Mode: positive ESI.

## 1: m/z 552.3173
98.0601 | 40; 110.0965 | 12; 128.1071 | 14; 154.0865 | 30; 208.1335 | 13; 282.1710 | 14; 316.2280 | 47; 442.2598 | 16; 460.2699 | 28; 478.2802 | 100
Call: The ion is C29H46NO9+. (p = 1.00). RT 457 s.

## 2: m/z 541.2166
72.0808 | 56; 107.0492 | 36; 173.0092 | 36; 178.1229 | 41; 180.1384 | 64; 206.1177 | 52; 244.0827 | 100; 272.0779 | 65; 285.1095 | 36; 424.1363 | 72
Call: Main product ions: 424.1363 C19H26N3O4S2+, 272.0779 C12H18NO2S2+, 180.1384 C11H18NO+. The ion is C24H37N4O6S2+. (p = 1.00). RT 460 s.

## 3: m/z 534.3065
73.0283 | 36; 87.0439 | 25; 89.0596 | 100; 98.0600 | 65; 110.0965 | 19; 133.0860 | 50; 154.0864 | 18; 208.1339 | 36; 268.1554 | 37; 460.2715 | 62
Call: The ion is C29H44NO8+. Another ion of the same compound would help confirm this. (p = 0.95). RT 458 s.

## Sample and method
Source: Burkholderia
Mass spectrometer: Orbitrap ID-X
Extract: XAD resin
Method: Orbitrap ID-X LC-MS/MS
Data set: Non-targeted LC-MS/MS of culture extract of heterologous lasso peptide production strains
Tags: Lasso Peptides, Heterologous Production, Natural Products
